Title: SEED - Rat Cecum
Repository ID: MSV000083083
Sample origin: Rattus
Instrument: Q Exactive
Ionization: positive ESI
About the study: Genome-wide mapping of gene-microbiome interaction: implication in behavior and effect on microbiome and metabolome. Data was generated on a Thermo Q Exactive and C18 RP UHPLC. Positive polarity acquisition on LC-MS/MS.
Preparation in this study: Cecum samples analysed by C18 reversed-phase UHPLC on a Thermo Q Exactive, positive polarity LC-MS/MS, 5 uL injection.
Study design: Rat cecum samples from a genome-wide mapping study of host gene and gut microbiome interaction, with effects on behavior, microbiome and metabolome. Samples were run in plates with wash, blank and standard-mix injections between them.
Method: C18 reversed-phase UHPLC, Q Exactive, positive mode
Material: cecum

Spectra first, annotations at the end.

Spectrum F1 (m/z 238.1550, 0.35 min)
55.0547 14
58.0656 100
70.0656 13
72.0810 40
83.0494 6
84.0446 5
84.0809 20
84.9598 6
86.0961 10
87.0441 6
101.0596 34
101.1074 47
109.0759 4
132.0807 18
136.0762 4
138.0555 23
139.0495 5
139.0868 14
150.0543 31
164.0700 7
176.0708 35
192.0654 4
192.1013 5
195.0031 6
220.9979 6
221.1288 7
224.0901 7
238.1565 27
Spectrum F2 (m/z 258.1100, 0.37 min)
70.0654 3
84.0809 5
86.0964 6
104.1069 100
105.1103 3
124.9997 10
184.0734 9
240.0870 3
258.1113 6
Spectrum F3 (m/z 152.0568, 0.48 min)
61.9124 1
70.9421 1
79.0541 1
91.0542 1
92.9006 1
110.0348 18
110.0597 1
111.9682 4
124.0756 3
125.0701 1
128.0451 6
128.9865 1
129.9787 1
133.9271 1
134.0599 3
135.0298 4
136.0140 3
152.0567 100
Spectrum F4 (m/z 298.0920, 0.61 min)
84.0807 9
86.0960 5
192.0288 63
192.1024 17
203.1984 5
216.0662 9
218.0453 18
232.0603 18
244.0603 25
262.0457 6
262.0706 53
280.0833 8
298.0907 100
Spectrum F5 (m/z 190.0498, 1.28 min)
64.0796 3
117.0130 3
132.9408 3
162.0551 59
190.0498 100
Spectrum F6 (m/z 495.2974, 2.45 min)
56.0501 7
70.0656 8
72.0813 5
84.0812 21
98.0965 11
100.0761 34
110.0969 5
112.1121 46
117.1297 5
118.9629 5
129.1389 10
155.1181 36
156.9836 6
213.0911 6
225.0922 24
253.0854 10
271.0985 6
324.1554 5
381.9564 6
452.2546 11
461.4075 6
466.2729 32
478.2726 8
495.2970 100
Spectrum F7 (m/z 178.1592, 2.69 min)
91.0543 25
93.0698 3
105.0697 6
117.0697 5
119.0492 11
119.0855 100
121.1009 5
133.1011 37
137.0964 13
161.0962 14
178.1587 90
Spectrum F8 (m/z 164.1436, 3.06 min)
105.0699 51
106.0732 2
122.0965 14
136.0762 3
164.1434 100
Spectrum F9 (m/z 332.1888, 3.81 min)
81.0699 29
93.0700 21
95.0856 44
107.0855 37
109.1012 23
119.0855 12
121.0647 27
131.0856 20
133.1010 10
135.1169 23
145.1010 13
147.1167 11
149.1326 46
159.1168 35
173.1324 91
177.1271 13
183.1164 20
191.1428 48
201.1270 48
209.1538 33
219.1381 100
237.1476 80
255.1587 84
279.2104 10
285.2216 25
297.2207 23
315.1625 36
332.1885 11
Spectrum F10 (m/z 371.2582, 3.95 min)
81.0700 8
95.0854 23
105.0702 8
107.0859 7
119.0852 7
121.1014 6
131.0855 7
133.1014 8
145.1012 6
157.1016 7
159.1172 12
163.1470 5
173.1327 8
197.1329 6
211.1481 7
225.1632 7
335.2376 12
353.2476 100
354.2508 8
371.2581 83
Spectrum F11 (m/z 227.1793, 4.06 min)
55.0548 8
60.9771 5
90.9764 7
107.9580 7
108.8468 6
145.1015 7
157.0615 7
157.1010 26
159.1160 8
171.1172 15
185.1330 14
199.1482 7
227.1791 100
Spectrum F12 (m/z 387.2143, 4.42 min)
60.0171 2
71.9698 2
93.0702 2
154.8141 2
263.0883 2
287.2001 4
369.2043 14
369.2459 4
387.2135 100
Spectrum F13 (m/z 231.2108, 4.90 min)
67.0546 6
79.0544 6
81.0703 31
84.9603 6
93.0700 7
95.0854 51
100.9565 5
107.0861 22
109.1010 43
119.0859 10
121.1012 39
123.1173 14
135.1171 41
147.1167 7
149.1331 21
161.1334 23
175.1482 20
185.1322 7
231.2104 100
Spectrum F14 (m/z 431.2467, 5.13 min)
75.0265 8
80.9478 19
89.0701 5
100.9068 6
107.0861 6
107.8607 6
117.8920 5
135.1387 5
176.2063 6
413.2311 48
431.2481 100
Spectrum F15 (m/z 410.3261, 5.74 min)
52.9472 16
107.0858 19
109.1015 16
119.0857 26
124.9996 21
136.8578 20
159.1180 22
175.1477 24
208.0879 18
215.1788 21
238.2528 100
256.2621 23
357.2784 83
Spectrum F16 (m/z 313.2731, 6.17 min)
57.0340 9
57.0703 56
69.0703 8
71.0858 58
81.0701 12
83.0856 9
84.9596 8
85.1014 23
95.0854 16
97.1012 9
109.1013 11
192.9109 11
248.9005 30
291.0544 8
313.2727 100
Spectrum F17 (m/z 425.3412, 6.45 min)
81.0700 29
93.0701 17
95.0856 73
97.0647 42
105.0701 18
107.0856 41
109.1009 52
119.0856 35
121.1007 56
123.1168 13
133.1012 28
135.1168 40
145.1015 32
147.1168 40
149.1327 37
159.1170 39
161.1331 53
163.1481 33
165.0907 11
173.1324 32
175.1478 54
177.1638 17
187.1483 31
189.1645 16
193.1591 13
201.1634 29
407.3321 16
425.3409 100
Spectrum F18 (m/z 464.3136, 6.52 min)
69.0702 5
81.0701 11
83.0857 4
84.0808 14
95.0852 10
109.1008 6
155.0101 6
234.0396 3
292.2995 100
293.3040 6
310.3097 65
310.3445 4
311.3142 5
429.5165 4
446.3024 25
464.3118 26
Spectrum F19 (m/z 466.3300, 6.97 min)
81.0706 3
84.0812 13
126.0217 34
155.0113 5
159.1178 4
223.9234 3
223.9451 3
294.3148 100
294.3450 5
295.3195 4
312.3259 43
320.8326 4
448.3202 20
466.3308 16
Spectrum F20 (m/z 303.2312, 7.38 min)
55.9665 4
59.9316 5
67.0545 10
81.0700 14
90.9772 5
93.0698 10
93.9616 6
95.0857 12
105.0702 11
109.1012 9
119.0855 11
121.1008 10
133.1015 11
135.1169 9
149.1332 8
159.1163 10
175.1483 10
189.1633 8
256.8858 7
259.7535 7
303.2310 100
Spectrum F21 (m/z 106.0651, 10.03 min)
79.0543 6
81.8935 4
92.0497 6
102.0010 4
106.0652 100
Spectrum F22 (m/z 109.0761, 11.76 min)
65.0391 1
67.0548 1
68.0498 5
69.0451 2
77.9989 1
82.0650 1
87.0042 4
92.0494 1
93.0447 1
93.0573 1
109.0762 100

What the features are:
F1 (238.1550): Composition C12H20N3O2+; not identified further.
Peak formulas, by exact mass: 238.1565 = C12H20N3O2+ precursor; 221.1288 = C12H17N2O2+; 192.1013 = C11H14NO2+; 164.0700 = C9H10NO2+; 150.0543 = C8H8NO2+; 139.0868 = C7H11N2O+; 139.0495 = C6H7N2O2+; 138.0555 = C7H8NO2+; 136.0762 = C8H10NO+; 132.0807 = C9H10N+; 109.0759 = C6H9N2+; 101.1074 = C5H13N2+; 101.0596 = C5H9O2+; 87.0441 = C4H7O2+; 86.0961 = C5H12N+; 84.0809 = C5H10N+; 84.0446 = C4H6NO+; 83.0494 = C5H7O+; 72.0810 = C4H10N+; 70.0656 = C4H8N+; 58.0656 = C3H8N+; 55.0547 = C4H7+
F2 (258.1100): C8H20NO6P, seen as [M+H]+. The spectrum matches Glycero-3-phosphocholine, C[N+](C)(C)CCOP(=O)([O-])OCC(O)CO (MSI level 2). Class: Lipids and lipid-like molecules > Glycerophospholipids.
Peak formulas, by exact mass: 258.1113 = C8H21NO6P+ precursor; 184.0734 = C5H15NO4P+; 124.9997 = C2H6O4P+; 104.1069 = C5H14NO+; 86.0964 = C5H12N+
F3 (152.0568): Composition C5H6N5O+; not identified further. Class: Imidazopyrimidines.
Peak formulas, by exact mass: 152.0567 = C5H6N5O+ precursor; 135.0298 = C5H3N4O+; 110.0348 = C4H4N3O+
F4 (298.0920): Ion C13H16NO7+, likely [M+H]+ of C13H15NO7; structure open.
Peak formulas, by exact mass: 298.0907 = C13H16NO7+ precursor; 262.0706 = C13H12NO5+; 244.0603 = C13H10NO4+; 232.0603 = C12H10NO4+; 218.0453 = C11H8NO4+; 216.0662 = C12H10NO3+; 192.1024 = C11H14NO2+; 192.0288 = C9H6NO4+; 86.0960 = C5H12N+; 84.0807 = C5H10N+
F5 (190.0498): Ion C10H8NO3+, likely [M+H]+ of C10H7NO3; structure open. (p = 0.92).
Structure candidates for C10H7NO3 [M+H]+, most likely first: Kynurenic acid, O=C(O)c1cc(=O)c2ccccc2[nH]1, p=38%; (8-hydroxyquinolin-2-yl) formate, O=COc1ccc2cccc(O)c2n1, p=6%; other, p=56%
Peak formulas, by exact mass: 190.0498 = C10H8NO3+ precursor; 162.0551 = C9H8NO2+
F6 (495.2974): Ion C28H39N4O4+, likely [M+H]+ of C28H38N4O4; structure open. Class: Macrolactams. (p = 0.93).
Structure candidates for C28H38N4O4 [M+H]+, most likely first: O=C1CC2NCCCNCCCCN(CCCN1)C(=O)CCc1ccc(O)c(c1)Oc1ccc2cc1 (in silico), p=17%; O=C1CC2NCCCNCCCCN(CCCN1)C(=O)C(Cc1ccc(O)cc1)c1cc2ccc1O (in silico), p=3%; other, p=80%
Peak formulas, by exact mass: 495.2970 = C28H39N4O4+ precursor; 452.2546 = C26H34N3O4+; 271.0985 = C17H11N4+; 253.0854 = C16H13O3+; 213.0911 = C14H13O2+; 155.1181 = C8H15N2O+; 129.1389 = C7H17N2+; 112.1121 = C7H14N+; 110.0969 = C7H12N+; 100.0761 = C5H10NO+; 98.0965 = C6H12N+; 84.0812 = C5H10N+; 72.0813 = C4H10N+; 70.0656 = C4H8N+; 56.0501 = C3H6N+
F7 (178.1592): Composition C12H20N+; not identified further.
Peak formulas, by exact mass: 178.1587 = C12H20N+ precursor; 133.1011 = C10H13+; 121.1009 = C9H13+; 119.0855 = C9H11+; 105.0697 = C8H9+; 91.0543 = C7H7+
F8 (164.1436): Ion C11H18N+, likely [M+H]+ of C11H17N; structure open. (p = 0.98).
Structure candidates for C11H17N [M+H]+, most likely first: N-(2-phenylethyl)propan-2-amine, CC(C)NCCc1ccccc1, p=21%; other, p=79%
Peak formulas, by exact mass: 164.1434 = C11H18N+ precursor; 122.0965 = C8H12N+; 105.0699 = C8H9+
F9 (332.1888): Composition C16H30NO4S+; not identified further. (p = 0.90).
Peak formulas, by exact mass: 332.1885 = C16H30NO4S+ precursor; 315.1625 = C16H27O4S+; 255.1587 = C14H23O4+; 237.1476 = C14H21O3+; 219.1381 = C14H19O2+; 209.1538 = C13H21O2+; 201.1270 = C14H17O+; 191.1428 = C13H19O+; 183.1164 = C14H15+; 177.1271 = C12H17O+; 173.1324 = C13H17+; 159.1168 = C12H15+; 149.1326 = C11H17+; 147.1167 = C11H15+; 145.1010 = C11H13+; 135.1169 = C10H15+; 133.1010 = C10H13+; 131.0856 = C10H11+; 121.0647 = C8H9O+; 119.0855 = C9H11+; 109.1012 = C8H13+; 107.0855 = C8H11+; 95.0856 = C7H11+; 93.0700 = C7H9+; 81.0699 = C6H9+
F10 (371.2582): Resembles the [M+H-H2O]+ spectrum of ChenoDeoxyCholic acid (CC(CCC(=O)O)C1CCC2C3C(O)CC4CC(O)CCC4(C)C3CCC12C, m/z 375.2894); the precursor differs by -H4. That gives C24H35O3+. Treat the relationship as a lead only.
Peak formulas, by exact mass: 371.2581 = C24H35O3+ precursor; 353.2476 = C24H33O2+; 335.2376 = C24H31O+; 225.1632 = C17H21+; 211.1481 = C16H19+; 197.1329 = C15H17+; 173.1327 = C13H17+; 159.1172 = C12H15+; 157.1016 = C12H13+; 145.1012 = C11H13+; 133.1014 = C10H13+; 131.0855 = C10H11+; 121.1014 = C9H13+; 119.0852 = C9H11+; 107.0859 = C8H11+; 105.0702 = C8H9+; 95.0854 = C7H11+; 81.0700 = C6H9+
F11 (227.1793): Composition C17H23+; not identified further. (p = 1.00).
Structure candidates for C17H24O [M+H-H2O]+, most likely first: 1,1,4a,6-tetramethyl-3,4,9,9a-tetrahydro-2H-fluoren-9-ol, Cc1ccc2c(c1)C1(C)CCCC(C)(C)C1C2O, p=23%; 1,4a,7-trimethyl-2,3,4,9,10,10a-hexahydrophenanthren-1-ol, Cc1ccc2c(c1)CCC1C(C)(O)CCCC21C, p=4%; 1,4a,6-trimethyl-2,3,4,9,10,10a-hexahydrophenanthren-1-ol, Cc1ccc2c(c1)C1(C)CCCC(C)(O)C1CC2, p=4%; Cc1ccc2c(c1)CCC(C)(O)CCC1(C)CC21, p=3%; 1,1,4a,9-tetramethyl-2,3,4,9a-tetrahydrofluoren-9-ol, CC1(C)CCCC2(C)c3ccccc3C(C)(O)C12, p=3%; other, p=63%
Peak formulas, by exact mass: 227.1791 = C17H23+ precursor; 199.1482 = C15H19+; 185.1330 = C14H17+; 171.1172 = C13H15+; 159.1160 = C12H15+; 157.1010 = C12H13+; 145.1015 = C11H13+; 55.0548 = C4H7+
F12 (387.2143): Composition C21H32NaO5+; not identified further.
Peak formulas, by exact mass: 387.2135 = C21H32NaO5+ precursor; 369.2043 = C21H30NaO4+; 287.2001 = C19H27O2+; 263.0883 = C12H16NaO5+; 93.0702 = C7H9+
F13 (231.2108): Composition C17H27+; not identified further.
Peak formulas, by exact mass: 231.2104 = C17H27+ precursor; 175.1482 = C13H19+; 161.1334 = C12H17+; 149.1331 = C11H17+; 147.1167 = C11H15+; 135.1171 = C10H15+; 123.1173 = C9H15+; 121.1012 = C9H13+; 119.0859 = C9H11+; 109.1010 = C8H13+; 107.0861 = C8H11+; 95.0854 = C7H11+; 93.0700 = C7H9+; 81.0703 = C6H9+; 79.0544 = C6H7+; 67.0546 = C5H7+
F14 (431.2467): No confident match or formula.
F15 (410.3261): Composition C24H44NO4+; not identified further. Class: Steroids and steroid derivatives.
Peak formulas, by exact mass: 357.2784 = C24H37O2+; 238.2528 = C16H32N+; 215.1788 = C16H23+; 175.1477 = C13H19+; 119.0857 = C9H11+; 109.1015 = C8H13+; 107.0858 = C8H11+
F16 (313.2731): Composition C19H37O3+; not identified further. Class: Glycerolipids. May be an in-source fragment. (p = 1.00).
Peak formulas, by exact mass: 313.2727 = C19H37O3+ precursor; 109.1013 = C8H13+; 97.1012 = C7H13+; 95.0854 = C7H11+; 85.1014 = C6H13+; 83.0856 = C6H11+; 81.0701 = C6H9+; 71.0858 = C5H11+; 69.0703 = C5H9+; 57.0703 = C4H9+; 57.0340 = C3H5O+
F17 (425.3412): Composition C29H45O2+; not identified further.
Peak formulas, by exact mass: 425.3409 = C29H45O2+ precursor; 407.3321 = C29H43O+; 201.1634 = C15H21+; 193.1591 = C13H21O+; 189.1645 = C14H21+; 187.1483 = C14H19+; 177.1638 = C13H21+; 175.1478 = C13H19+; 173.1324 = C13H17+; 165.0907 = C10H13O2+; 163.1481 = C12H19+; 161.1331 = C12H17+; 159.1170 = C12H15+; 149.1327 = C11H17+; 147.1168 = C11H15+; 145.1015 = C11H13+; 135.1168 = C10H15+; 133.1012 = C10H13+; 123.1168 = C9H15+; 121.1007 = C9H13+; 119.0856 = C9H11+; 109.1009 = C8H13+; 107.0856 = C8H11+; 105.0701 = C8H9+; 97.0647 = C6H9O+; 95.0856 = C7H11+; 93.0701 = C7H9+; 81.0700 = C6H9+
F18 (464.3136): Ion C23H47NO6P+, likely [M+H]+ of C23H46NO6P; structure open. Class: Glycerophospholipids.
Structure candidates for C23H46NO6P [M+H]+, most likely first: CCCCCC=CCC=CCCCCCCCCNCCOP(=O)(O)OCC(O)CO (in silico), p=13%; other, p=87%
Peak formulas, by exact mass: 464.3118 = C23H47NO6P+ precursor; 446.3024 = C23H45NO5P+; 310.3097 = C20H40NO+; 292.2995 = C20H38N+; 155.0101 = C3H8O5P+; 109.1008 = C8H13+; 95.0852 = C7H11+; 84.0808 = C5H10N+; 81.0701 = C6H9+; 69.0702 = C5H9+
F19 (466.3300): Ion C23H49NO6P+, likely [M+H]+ of C23H48NO6P; structure open. Class: Glycerophospholipids. (p = 0.97).
Structure candidates for C23H48NO6P [M+H]+, most likely first: CCCCCCCCC=CCCCCCCCCNCCOP(=O)(O)OCC(O)CO (in silico), p=15%; other, p=85%
Peak formulas, by exact mass: 466.3308 = C23H49NO6P+ precursor; 448.3202 = C23H47NO5P+; 312.3259 = C20H42NO+; 294.3148 = C20H40N+; 155.0113 = C3H8O5P+; 84.0812 = C5H10N+
F20 (303.2312): Composition C20H31O2+; not identified further. Class: Fatty Acyls.
Peak formulas, by exact mass: 303.2310 = C20H31O2+ precursor; 189.1633 = C14H21+; 175.1483 = C13H19+; 159.1163 = C12H15+; 149.1332 = C11H17+; 135.1169 = C10H15+; 133.1015 = C10H13+; 121.1008 = C9H13+; 119.0855 = C9H11+; 109.1012 = C8H13+; 105.0702 = C8H9+; 95.0857 = C7H11+; 93.0698 = C7H9+; 81.0700 = C6H9+; 67.0545 = C5H7+
F21 (106.0651): Ion C7H8N+, likely [M+H]+ of C7H7N; structure open.
Peak formulas, by exact mass: 106.0652 = C7H8N+ precursor; 92.0497 = C6H6N+; 79.0543 = C6H7+
F22 (109.0761): Composition C6H9N2+; not identified further. (p = 1.00).
Peak formulas, by exact mass: 109.0762 = C6H9N2+ precursor; 93.0573 = C6H7N+•; 93.0447 = C5H5N2+; 92.0494 = C6H6N+; 82.0650 = C5H8N+; 69.0451 = C3H5N2+; 68.0498 = C4H6N+; 67.0548 = C5H7+; 65.0391 = C5H5+
